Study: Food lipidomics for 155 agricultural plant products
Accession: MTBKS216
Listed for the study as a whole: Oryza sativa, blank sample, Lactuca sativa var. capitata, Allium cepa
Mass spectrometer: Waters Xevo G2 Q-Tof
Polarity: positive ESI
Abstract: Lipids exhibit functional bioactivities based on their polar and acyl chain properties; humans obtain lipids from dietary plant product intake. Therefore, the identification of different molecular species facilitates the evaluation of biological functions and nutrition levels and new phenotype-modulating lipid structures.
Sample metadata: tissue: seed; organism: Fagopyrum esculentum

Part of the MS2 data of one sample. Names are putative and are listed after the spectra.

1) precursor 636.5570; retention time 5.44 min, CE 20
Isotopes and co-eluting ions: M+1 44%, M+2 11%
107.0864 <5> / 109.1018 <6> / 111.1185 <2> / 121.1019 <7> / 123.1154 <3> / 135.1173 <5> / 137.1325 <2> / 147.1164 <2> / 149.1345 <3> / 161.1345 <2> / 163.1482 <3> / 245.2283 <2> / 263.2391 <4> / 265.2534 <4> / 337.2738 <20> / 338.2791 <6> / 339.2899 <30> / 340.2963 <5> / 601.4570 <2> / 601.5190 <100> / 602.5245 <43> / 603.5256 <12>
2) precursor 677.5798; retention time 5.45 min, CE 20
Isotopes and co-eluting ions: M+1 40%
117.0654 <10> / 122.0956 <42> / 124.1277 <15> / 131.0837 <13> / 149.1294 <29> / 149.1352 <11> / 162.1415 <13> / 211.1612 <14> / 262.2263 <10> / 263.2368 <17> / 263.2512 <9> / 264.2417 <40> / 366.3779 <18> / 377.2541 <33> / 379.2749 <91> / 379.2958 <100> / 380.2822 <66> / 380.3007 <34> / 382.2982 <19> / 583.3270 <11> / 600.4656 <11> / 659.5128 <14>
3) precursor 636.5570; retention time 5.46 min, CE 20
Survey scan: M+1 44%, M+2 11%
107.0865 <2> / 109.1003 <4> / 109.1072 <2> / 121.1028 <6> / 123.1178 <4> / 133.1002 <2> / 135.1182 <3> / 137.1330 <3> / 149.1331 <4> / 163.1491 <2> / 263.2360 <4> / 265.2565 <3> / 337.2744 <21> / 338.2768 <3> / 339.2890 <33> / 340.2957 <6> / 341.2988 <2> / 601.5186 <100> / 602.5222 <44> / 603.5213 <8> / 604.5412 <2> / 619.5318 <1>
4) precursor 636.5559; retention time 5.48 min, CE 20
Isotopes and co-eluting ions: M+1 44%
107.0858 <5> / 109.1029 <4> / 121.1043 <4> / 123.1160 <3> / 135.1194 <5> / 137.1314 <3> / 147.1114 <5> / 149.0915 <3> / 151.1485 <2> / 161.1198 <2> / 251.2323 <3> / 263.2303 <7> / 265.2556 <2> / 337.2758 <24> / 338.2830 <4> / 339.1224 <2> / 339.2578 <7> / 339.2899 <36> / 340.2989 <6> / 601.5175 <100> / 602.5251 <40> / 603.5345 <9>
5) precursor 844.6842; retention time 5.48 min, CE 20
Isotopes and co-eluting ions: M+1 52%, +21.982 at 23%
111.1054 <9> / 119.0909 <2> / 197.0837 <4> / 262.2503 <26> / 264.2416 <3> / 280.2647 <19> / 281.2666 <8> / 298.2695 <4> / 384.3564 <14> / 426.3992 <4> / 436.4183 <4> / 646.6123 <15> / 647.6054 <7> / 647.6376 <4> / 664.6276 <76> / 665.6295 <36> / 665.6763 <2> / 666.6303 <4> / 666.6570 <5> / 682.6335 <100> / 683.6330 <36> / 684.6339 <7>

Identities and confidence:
1 (636.5570): Lipid: DG 18:1_18:2 (C39H70O5, [M+NH4]+).
Peaks: 107.0864 = C8H11+; 109.1018 = C8H13+; 121.1019 = C9H13+; 135.1173 = C10H15+; 263.2391 = C18H31O+; 337.2738 = C21H37O3+; 339.2899 = C21H39O3+; 601.5190 = C39H69O4+ (loss of H2O + NH3)
2 (677.5798): Composition C41H77N2O5+; not identified further. Another ion of the same compound would help confirm this.
Peaks: 117.0654 = C4H9N2O2+; 122.0956 = C8H12N+; 149.1294 = C6H17N2O2+; 263.2368 = C18H31O+; 379.2958 = C22H39N2O3+; 380.2822 = C22H38NO4+; 382.2982 = C22H40NO4+
3 (636.5570): Fragments are those of a diacylglycerol. Mass fits DG 18:1_18:2, C39H70O5, as [M+NH4]+. Double-bond positions are not determined.
Peaks: 109.1003 = C8H13+; 121.1028 = C9H13+; 337.2744 = C21H37O3+; 339.2890 = C21H39O3+; 601.5186 = C39H69O4+ (loss of H2O + NH3)
4 (636.5559): [M+NH4]+ of DG 18:1_18:2, C39H70O5 (rule-based lipid annotation).
Peaks: 107.0858 = C8H11+; 337.2758 = C21H37O3+; 338.2830 = C24H36N+; 339.2899 = C21H39O3+; 340.2989 = C24H38N+; 601.5175 = C39H69O4+ (loss of H2O + NH3)
5 (844.6842): C48H94NO10+; most likely C48H93NO10 as [M+H]+. No structure assigned. Likely class: Sphingolipids.
Peaks: 262.2503 = C18H32N+; 280.2647 = C18H34NO+; 436.4183 = C28H54NO2+; 646.6123 = C42H80NO3+; 647.6376 = C43H83O3+; 664.6276 = C42H82NO4+; 666.6570 = C46H84NO+; 682.6335 = C42H84NO5+; 683.6330 = C46H83O3+
